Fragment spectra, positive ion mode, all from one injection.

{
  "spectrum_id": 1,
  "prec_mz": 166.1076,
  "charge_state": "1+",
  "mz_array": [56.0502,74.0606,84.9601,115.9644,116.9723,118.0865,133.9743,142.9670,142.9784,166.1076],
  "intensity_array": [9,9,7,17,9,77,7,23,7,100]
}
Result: The ion is C6H16NO4+. Estimated probability 0.93. Observed at 519 s.
Candidates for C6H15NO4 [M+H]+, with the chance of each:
- 2-hydroxy-N,N-bis(2-hydroxyethyl)ethanamine oxide, [O-][N+](CCO)(CCO)CCO: 48%
- other: 52%
Fragment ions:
- 56.0502 C3H6N+
- 74.0606 C3H8NO+
- 118.0865 C5H12NO2+
- 166.1076 precursor

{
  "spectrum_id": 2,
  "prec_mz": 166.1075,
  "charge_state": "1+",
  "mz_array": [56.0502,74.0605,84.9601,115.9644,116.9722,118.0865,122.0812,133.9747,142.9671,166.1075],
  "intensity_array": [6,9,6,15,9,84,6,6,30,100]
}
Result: The ion is C6H16NO4+. Estimated probability 0.93. Observed at 524 s.
Candidates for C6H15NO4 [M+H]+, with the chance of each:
- 2-hydroxy-N,N-bis(2-hydroxyethyl)ethanamine oxide, [O-][N+](CCO)(CCO)CCO: 48%
- other: 52%
Fragment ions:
- 56.0502 C3H6N+
- 74.0605 C3H8NO+
- 118.0865 C5H12NO2+
- 122.0812 C4H12NO3+
- 166.1075 precursor

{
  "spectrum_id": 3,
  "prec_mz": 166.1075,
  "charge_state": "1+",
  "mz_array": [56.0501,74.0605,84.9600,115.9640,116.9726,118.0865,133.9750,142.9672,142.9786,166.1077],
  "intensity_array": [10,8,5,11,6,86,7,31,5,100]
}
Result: The ion is C6H16NO4+. Estimated probability 0.93. Observed at 529 s.
Candidates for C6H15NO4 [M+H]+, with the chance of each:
- 2-hydroxy-N,N-bis(2-hydroxyethyl)ethanamine oxide, [O-][N+](CCO)(CCO)CCO: 48%
- other: 52%
Fragment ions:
- 56.0501 C3H6N+
- 74.0605 C3H8NO+
- 118.0865 C5H12NO2+
- 166.1077 precursor

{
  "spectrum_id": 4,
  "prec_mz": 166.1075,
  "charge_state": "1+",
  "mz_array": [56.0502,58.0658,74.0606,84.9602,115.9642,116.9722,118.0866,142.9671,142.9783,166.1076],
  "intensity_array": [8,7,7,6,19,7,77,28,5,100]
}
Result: The ion is C6H16NO4+. Estimated probability 0.93. Observed at 534 s.
Candidates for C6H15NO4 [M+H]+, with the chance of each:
- 2-hydroxy-N,N-bis(2-hydroxyethyl)ethanamine oxide, [O-][N+](CCO)(CCO)CCO: 48%
- other: 52%
Fragment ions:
- 56.0502 C3H6N+
- 58.0658 C3H8N+
- 74.0606 C3H8NO+
- 118.0866 C5H12NO2+
- 166.1076 precursor

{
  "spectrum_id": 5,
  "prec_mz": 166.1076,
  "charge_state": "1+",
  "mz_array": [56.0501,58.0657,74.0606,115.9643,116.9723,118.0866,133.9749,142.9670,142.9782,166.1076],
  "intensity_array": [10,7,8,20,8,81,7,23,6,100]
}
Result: The ion is C6H16NO4+. Estimated probability 0.93. Observed at 540 s.
Candidates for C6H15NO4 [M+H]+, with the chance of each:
- 2-hydroxy-N,N-bis(2-hydroxyethyl)ethanamine oxide, [O-][N+](CCO)(CCO)CCO: 48%
- other: 52%
Fragment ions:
- 56.0501 C3H6N+
- 58.0657 C3H8N+
- 74.0606 C3H8NO+
- 118.0866 C5H12NO2+
- 166.1076 precursor

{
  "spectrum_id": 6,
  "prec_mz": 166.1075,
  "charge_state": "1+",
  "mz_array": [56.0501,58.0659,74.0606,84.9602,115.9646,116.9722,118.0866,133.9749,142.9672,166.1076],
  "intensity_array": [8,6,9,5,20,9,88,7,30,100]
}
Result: The ion is C6H16NO4+. Estimated probability 0.93. Observed at 546 s.
Candidates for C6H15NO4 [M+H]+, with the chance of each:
- 2-hydroxy-N,N-bis(2-hydroxyethyl)ethanamine oxide, [O-][N+](CCO)(CCO)CCO: 48%
- other: 52%
Fragment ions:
- 56.0501 C3H6N+
- 58.0659 C3H8N+
- 74.0606 C3H8NO+
- 118.0866 C5H12NO2+
- 166.1076 precursor

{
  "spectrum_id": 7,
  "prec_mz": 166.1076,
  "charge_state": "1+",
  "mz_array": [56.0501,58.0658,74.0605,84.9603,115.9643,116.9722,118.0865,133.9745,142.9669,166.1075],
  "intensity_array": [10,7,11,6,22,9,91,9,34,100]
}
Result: The ion is C6H16NO4+. Estimated probability 0.93. Observed at 552 s.
Candidates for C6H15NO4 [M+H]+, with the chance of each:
- 2-hydroxy-N,N-bis(2-hydroxyethyl)ethanamine oxide, [O-][N+](CCO)(CCO)CCO: 48%
- other: 52%
Fragment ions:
- 56.0501 C3H6N+
- 58.0658 C3H8N+
- 74.0605 C3H8NO+
- 118.0865 C5H12NO2+
- 166.1075 precursor

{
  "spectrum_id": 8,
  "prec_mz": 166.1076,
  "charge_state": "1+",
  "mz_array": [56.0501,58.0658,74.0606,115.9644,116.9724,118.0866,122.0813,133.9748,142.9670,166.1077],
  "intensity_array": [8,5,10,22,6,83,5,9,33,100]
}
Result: The ion is C6H16NO4+. Estimated probability 0.93. Observed at 559 s.
Candidates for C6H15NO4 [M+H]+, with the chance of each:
- 2-hydroxy-N,N-bis(2-hydroxyethyl)ethanamine oxide, [O-][N+](CCO)(CCO)CCO: 48%
- other: 52%
Fragment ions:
- 56.0501 C3H6N+
- 58.0658 C3H8N+
- 74.0606 C3H8NO+
- 118.0866 C5H12NO2+
- 122.0813 C4H12NO3+
- 166.1077 precursor

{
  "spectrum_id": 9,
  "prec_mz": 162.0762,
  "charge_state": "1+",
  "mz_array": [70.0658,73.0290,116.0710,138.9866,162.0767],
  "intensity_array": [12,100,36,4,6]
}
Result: The ion is C6H12NO4+. Estimated probability 0.99. Observed at 561 s.
Fragment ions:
- 70.0658 C4H8N+
- 73.0290 C3H5O2+
- 116.0710 C5H10NO2+
- 162.0767 precursor

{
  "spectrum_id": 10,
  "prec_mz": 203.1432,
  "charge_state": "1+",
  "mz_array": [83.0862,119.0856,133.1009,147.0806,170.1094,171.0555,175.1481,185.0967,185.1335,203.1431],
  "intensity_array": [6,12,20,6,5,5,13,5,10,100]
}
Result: The ion is C14H19O+. Estimated probability 1.00. Observed at 561 s.
Fragment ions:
- 83.0862 C6H11+
- 119.0856 C9H11+
- 133.1009 C10H13+
- 147.0806 C10H11O+
- 170.1094 C13H14+•
- 175.1481 C13H19+
- 185.1335 C14H17+
- 203.1431 precursor

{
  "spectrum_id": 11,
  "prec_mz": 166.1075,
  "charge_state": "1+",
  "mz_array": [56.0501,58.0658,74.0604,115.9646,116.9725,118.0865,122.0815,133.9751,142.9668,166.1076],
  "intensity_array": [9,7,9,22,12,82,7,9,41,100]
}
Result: The ion is C6H16NO4+. Estimated probability 0.93. Observed at 565 s.
Candidates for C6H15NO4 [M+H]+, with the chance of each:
- 2-hydroxy-N,N-bis(2-hydroxyethyl)ethanamine oxide, [O-][N+](CCO)(CCO)CCO: 48%
- other: 52%
Fragment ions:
- 56.0501 C3H6N+
- 58.0658 C3H8N+
- 74.0604 C3H8NO+
- 118.0865 C5H12NO2+
- 122.0815 C4H12NO3+
- 166.1076 precursor

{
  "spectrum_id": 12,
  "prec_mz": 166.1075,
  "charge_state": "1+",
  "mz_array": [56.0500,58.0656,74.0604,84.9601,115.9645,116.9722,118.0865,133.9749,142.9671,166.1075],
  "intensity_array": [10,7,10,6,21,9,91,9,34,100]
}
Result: The ion is C6H16NO4+. Estimated probability 0.93. Observed at 571 s.
Candidates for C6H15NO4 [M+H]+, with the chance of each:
- 2-hydroxy-N,N-bis(2-hydroxyethyl)ethanamine oxide, [O-][N+](CCO)(CCO)CCO: 48%
- other: 52%
Fragment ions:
- 56.0500 C3H6N+
- 58.0656 C3H8N+
- 74.0604 C3H8NO+
- 118.0865 C5H12NO2+
- 166.1075 precursor

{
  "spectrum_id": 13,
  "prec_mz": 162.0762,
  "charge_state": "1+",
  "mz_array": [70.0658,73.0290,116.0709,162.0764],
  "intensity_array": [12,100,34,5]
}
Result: The ion is C6H12NO4+. Estimated probability 0.99. Observed at 572 s.
Fragment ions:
- 70.0658 C4H8N+
- 73.0290 C3H5O2+
- 116.0709 C5H10NO2+
- 162.0764 precursor

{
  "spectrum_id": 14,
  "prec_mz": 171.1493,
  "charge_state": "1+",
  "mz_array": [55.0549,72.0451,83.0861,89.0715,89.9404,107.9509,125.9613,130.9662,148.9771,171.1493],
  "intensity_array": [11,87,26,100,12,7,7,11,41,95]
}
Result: Likely formula C9H18N2O ([M+H]+, ion C9H19N2O+). Estimated probability 0.96. Observed at 573 s.
Candidates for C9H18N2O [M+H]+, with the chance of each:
- 3-Cyclohexyl-1,1-dimethylurea, CN(C)C(=O)NC1CCCCC1: 50%
- other: 50%
Fragment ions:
- 55.0549 C4H7+
- 72.0451 C3H6NO+
- 83.0861 C6H11+
- 89.0715 C3H9N2O+
- 171.1493 precursor

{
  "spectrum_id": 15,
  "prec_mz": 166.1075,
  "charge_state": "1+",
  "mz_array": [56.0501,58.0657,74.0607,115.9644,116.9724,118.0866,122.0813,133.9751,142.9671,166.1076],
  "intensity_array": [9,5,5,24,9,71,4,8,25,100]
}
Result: The ion is C6H16NO4+. Estimated probability 0.93. Observed at 576 s.
Candidates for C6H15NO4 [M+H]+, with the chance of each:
- 2-hydroxy-N,N-bis(2-hydroxyethyl)ethanamine oxide, [O-][N+](CCO)(CCO)CCO: 48%
- other: 52%
Fragment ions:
- 56.0501 C3H6N+
- 58.0657 C3H8N+
- 74.0607 C3H8NO+
- 118.0866 C5H12NO2+
- 122.0813 C4H12NO3+
- 166.1076 precursor

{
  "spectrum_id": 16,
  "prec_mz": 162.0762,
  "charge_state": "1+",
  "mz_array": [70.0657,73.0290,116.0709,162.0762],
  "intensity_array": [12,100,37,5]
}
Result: The ion is C6H12NO4+. Estimated probability 0.99. Observed at 577 s.
Fragment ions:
- 70.0657 C4H8N+
- 73.0290 C3H5O2+
- 116.0709 C5H10NO2+
- 162.0762 precursor

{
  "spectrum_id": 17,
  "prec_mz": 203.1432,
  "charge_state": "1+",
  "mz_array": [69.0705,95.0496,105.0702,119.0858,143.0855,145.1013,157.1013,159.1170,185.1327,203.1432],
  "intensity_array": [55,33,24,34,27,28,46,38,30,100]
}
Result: The ion is C14H19O+. Estimated probability 1.00. Observed at 580 s.
Fragment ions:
- 69.0705 C5H9+
- 95.0496 C6H7O+
- 105.0702 C8H9+
- 119.0858 C9H11+
- 143.0855 C11H11+
- 145.1013 C11H13+
- 157.1013 C12H13+
- 159.1170 C12H15+
- 185.1327 C14H17+
- 203.1432 precursor

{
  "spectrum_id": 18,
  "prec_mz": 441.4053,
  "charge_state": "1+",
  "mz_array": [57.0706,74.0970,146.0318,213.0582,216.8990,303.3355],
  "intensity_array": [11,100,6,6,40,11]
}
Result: No confident match or formula. Observed at 581 s.

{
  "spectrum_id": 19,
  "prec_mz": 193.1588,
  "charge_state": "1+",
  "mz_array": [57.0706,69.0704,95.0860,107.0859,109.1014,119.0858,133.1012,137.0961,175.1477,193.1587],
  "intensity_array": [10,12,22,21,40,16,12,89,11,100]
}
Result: Likely formula C13H20O ([M+H]+, ion C13H21O+). Estimated probability 0.79. Observed at 581 s.
Candidates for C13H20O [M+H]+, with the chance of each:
- beta-ionone, CC(=O)C=CC1=C(C)CCCC1(C)C: 29%
- 2-methyl-3-(2,6,6-trimethylcyclohex-2-en-1-yl)prop-2-enal, CC(C=O)=CC1C(C)=CCCC1(C)C: 4%
- 3a,6-dimethyl-6a-propan-2-yl-3,4-dihydro-1H-pentalen-2-one, CC1=CCC2(C)CC(=O)CC12C(C)C: 4%
- CC(C)=C1CCC2(C)CC(=O)CC12C: 3%
- other: 60%
Fragment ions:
- 57.0706 C4H9+
- 69.0704 C5H9+
- 95.0860 C7H11+
- 107.0859 C8H11+
- 109.1014 C8H13+
- 119.0858 C9H11+
- 133.1012 C10H13+
- 137.0961 C9H13O+
- 175.1477 C13H19+
- 193.1587 precursor

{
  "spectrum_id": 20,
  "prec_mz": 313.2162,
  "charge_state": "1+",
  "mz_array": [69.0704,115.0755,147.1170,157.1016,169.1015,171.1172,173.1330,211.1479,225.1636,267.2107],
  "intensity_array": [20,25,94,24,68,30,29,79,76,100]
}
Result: The ion is C21H29O2+. Class: Prenol lipids. Estimated probability 1.00. Observed at 582 s.
Fragment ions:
- 69.0704 C5H9+
- 115.0755 C6H11O2+
- 147.1170 C11H15+
- 157.1016 C12H13+
- 169.1015 C13H13+
- 171.1172 C13H15+
- 173.1330 C13H17+
- 211.1479 C16H19+
- 225.1636 C17H21+
- 267.2107 C20H27+

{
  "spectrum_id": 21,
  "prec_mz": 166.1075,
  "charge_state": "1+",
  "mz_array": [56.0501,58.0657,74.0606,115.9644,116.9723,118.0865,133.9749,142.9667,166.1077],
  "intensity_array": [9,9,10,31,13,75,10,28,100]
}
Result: The ion is C6H16NO4+. Estimated probability 0.93. Observed at 584 s.
Candidates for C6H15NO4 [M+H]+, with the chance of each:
- 2-hydroxy-N,N-bis(2-hydroxyethyl)ethanamine oxide, [O-][N+](CCO)(CCO)CCO: 48%
- other: 52%
Fragment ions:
- 56.0501 C3H6N+
- 58.0657 C3H8N+
- 74.0606 C3H8NO+
- 118.0865 C5H12NO2+
- 166.1077 precursor

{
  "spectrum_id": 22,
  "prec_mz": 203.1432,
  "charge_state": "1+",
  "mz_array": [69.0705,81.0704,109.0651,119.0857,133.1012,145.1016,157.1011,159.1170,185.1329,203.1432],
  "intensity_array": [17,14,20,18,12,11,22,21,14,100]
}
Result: The ion is C14H19O+. Estimated probability 1.00. Observed at 585 s.
Fragment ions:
- 69.0705 C5H9+
- 81.0704 C6H9+
- 109.0651 C7H9O+
- 119.0857 C9H11+
- 133.1012 C10H13+
- 145.1016 C11H13+
- 157.1011 C12H13+
- 159.1170 C12H15+
- 185.1329 C14H17+
- 203.1432 precursor

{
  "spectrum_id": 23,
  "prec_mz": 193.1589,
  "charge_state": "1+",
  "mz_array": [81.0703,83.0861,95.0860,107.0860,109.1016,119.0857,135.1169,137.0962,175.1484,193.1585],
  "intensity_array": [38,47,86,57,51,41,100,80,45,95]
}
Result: Likely formula C13H20O ([M+H]+, ion C13H21O+). Estimated probability 0.80. Observed at 587 s.
Candidates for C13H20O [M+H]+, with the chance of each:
- beta-ionone, CC(=O)C=CC1=C(C)CCCC1(C)C: 29%
- 2-methyl-3-(2,6,6-trimethylcyclohex-2-en-1-yl)prop-2-enal, CC(C=O)=CC1C(C)=CCCC1(C)C: 4%
- 3a,6-dimethyl-6a-propan-2-yl-3,4-dihydro-1H-pentalen-2-one, CC1=CCC2(C)CC(=O)CC12C(C)C: 4%
- CC(C)=C1CCC2(C)CC(=O)CC12C: 3%
- other: 60%
Fragment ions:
- 81.0703 C6H9+
- 83.0861 C6H11+
- 95.0860 C7H11+
- 107.0860 C8H11+
- 109.1016 C8H13+
- 119.0857 C9H11+
- 135.1169 C10H15+
- 137.0962 C9H13O+
- 175.1484 C13H19+
- 193.1585 precursor

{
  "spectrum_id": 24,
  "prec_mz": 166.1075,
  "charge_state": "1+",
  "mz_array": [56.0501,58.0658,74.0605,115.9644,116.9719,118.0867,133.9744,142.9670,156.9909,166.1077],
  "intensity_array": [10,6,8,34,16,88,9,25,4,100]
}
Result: The ion is C6H16NO4+. Estimated probability 0.93. Observed at 590 s.
Candidates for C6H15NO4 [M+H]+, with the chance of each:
- 2-hydroxy-N,N-bis(2-hydroxyethyl)ethanamine oxide, [O-][N+](CCO)(CCO)CCO: 48%
- other: 52%
Fragment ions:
- 56.0501 C3H6N+
- 58.0658 C3H8N+
- 74.0605 C3H8NO+
- 118.0867 C5H12NO2+
- 166.1077 precursor

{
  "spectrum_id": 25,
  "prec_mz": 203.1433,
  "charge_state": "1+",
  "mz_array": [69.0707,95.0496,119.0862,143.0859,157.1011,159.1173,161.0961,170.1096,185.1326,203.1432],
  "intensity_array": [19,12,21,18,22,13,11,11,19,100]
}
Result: The ion is C14H19O+. Estimated probability 1.00. Observed at 591 s.
Fragment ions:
- 69.0707 C5H9+
- 95.0496 C6H7O+
- 119.0862 C9H11+
- 143.0859 C11H11+
- 157.1011 C12H13+
- 159.1173 C12H15+
- 161.0961 C11H13O+
- 170.1096 C13H14+•
- 185.1326 C14H17+
- 203.1432 precursor

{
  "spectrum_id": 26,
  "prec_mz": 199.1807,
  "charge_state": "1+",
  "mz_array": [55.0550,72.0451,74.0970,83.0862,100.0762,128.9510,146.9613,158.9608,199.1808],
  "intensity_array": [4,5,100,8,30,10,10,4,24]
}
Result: Likely formula C11H22N2O ([M+H]+, ion C11H23N2O+). Estimated probability 0.97. Observed at 593 s.
Fragment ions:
- 55.0550 C4H7+
- 72.0451 C3H6NO+
- 74.0970 C4H12N+
- 83.0862 C6H11+
- 100.0762 C5H10NO+
- 199.1808 precursor

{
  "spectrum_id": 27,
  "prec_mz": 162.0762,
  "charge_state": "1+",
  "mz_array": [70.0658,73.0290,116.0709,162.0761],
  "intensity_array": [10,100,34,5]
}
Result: The ion is C6H12NO4+. Estimated probability 0.99. Observed at 597 s.
Fragment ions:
- 70.0658 C4H8N+
- 73.0290 C3H5O2+
- 116.0709 C5H10NO2+
- 162.0761 precursor

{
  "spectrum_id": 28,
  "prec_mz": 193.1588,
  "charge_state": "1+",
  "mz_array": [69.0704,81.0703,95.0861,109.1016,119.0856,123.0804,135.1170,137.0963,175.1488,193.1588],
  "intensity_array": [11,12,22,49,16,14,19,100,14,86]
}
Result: Likely formula C13H20O ([M+H]+, ion C13H21O+). Estimated probability 0.79. Observed at 601 s.
Candidates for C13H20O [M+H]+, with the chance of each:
- beta-ionone, CC(=O)C=CC1=C(C)CCCC1(C)C: 29%
- 2-methyl-3-(2,6,6-trimethylcyclohex-2-en-1-yl)prop-2-enal, CC(C=O)=CC1C(C)=CCCC1(C)C: 4%
- 3a,6-dimethyl-6a-propan-2-yl-3,4-dihydro-1H-pentalen-2-one, CC1=CCC2(C)CC(=O)CC12C(C)C: 4%
- CC(C)=C1CCC2(C)CC(=O)CC12C: 3%
- other: 60%
Fragment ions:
- 69.0704 C5H9+
- 81.0703 C6H9+
- 95.0861 C7H11+
- 109.1016 C8H13+
- 119.0856 C9H11+
- 123.0804 C8H11O+
- 135.1170 C10H15+
- 137.0963 C9H13O+
- 175.1488 C13H19+
- 193.1588 precursor

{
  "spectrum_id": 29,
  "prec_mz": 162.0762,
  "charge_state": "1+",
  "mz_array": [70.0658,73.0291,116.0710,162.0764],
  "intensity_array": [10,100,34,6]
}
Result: The ion is C6H12NO4+. Estimated probability 0.99. Observed at 602 s.
Fragment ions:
- 70.0658 C4H8N+
- 73.0291 C3H5O2+
- 116.0710 C5H10NO2+
- 162.0764 precursor

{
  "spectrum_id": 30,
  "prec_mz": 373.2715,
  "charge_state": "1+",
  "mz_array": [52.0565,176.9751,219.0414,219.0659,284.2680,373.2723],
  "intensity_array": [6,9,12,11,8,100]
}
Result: No confident match or formula. Observed at 606 s.

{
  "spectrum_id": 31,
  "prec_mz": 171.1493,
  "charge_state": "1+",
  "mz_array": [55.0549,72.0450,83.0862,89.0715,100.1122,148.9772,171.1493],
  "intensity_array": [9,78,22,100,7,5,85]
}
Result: Likely formula C9H18N2O ([M+H]+, ion C9H19N2O+). Estimated probability 0.90. Observed at 606 s.
Candidates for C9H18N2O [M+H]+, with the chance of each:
- 3-Cyclohexyl-1,1-dimethylurea, CN(C)C(=O)NC1CCCCC1: 14%
- other: 86%
Fragment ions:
- 55.0549 C4H7+
- 72.0450 C3H6NO+
- 83.0862 C6H11+
- 89.0715 C3H9N2O+
- 100.1122 C6H14N+
- 171.1493 precursor

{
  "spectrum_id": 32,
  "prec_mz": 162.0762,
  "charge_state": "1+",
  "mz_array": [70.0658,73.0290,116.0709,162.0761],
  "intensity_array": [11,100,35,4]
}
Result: The ion is C6H12NO4+. Estimated probability 0.99. Observed at 608 s.
Fragment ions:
- 70.0658 C4H8N+
- 73.0290 C3H5O2+
- 116.0709 C5H10NO2+
- 162.0761 precursor

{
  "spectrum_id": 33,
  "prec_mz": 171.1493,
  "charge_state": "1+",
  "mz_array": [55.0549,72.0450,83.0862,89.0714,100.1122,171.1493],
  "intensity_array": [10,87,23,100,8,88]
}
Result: Likely formula C9H18N2O ([M+H]+, ion C9H19N2O+). Estimated probability 0.90. Observed at 612 s.
Candidates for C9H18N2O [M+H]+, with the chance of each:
- 3-Cyclohexyl-1,1-dimethylurea, CN(C)C(=O)NC1CCCCC1: 14%
- other: 86%
Fragment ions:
- 55.0549 C4H7+
- 72.0450 C3H6NO+
- 83.0862 C6H11+
- 89.0714 C3H9N2O+
- 100.1122 C6H14N+
- 171.1493 precursor

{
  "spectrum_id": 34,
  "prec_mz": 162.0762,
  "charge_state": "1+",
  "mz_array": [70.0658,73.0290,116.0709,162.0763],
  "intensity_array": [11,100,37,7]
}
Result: The ion is C6H12NO4+. Estimated probability 0.99. Observed at 613 s.
Fragment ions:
- 70.0658 C4H8N+
- 73.0290 C3H5O2+
- 116.0709 C5H10NO2+
- 162.0763 precursor

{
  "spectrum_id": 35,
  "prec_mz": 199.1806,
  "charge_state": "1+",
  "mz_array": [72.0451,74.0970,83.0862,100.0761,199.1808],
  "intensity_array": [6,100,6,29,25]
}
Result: Likely formula C11H22N2O ([M+H]+, ion C11H23N2O+). Estimated probability 0.96. Observed at 614 s.
Candidates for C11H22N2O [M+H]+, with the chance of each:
- 3-cyclohexyl-1,1-diethylurea, CCN(CC)C(=O)NC1CCCCC1: 20%
- other: 80%
Fragment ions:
- 72.0451 C3H6NO+
- 74.0970 C4H12N+
- 83.0862 C6H11+
- 100.0761 C5H10NO+
- 199.1808 precursor

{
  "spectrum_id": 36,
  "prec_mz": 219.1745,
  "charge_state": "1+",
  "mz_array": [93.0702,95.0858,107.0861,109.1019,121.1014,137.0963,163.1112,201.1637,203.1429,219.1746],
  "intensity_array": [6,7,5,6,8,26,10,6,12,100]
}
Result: The ion is C15H23O+. Estimated probability 1.00. Observed at 614 s.
Fragment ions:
- 93.0702 C7H9+
- 95.0858 C7H11+
- 107.0861 C8H11+
- 109.1019 C8H13+
- 121.1014 C9H13+
- 137.0963 C9H13O+
- 201.1637 C15H21+
- 203.1429 C14H19O+
- 219.1746 precursor

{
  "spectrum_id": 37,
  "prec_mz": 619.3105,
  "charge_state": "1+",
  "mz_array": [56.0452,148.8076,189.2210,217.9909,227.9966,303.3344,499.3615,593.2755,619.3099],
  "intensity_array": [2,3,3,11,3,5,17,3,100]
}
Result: Unassigned. Observed at 615 s.

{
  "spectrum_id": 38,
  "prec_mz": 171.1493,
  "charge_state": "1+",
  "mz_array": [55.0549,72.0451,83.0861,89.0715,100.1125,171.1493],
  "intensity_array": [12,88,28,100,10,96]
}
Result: Likely formula C9H18N2O ([M+H]+, ion C9H19N2O+). Estimated probability 0.90. Observed at 617 s.
Candidates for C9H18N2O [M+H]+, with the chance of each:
- 3-Cyclohexyl-1,1-dimethylurea, CN(C)C(=O)NC1CCCCC1: 14%
- other: 86%
Fragment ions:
- 55.0549 C4H7+
- 72.0451 C3H6NO+
- 83.0861 C6H11+
- 89.0715 C3H9N2O+
- 100.1125 C6H14N+
- 171.1493 precursor

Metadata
Mass spectrometer: Q Exactive HF
Run type: blank
Data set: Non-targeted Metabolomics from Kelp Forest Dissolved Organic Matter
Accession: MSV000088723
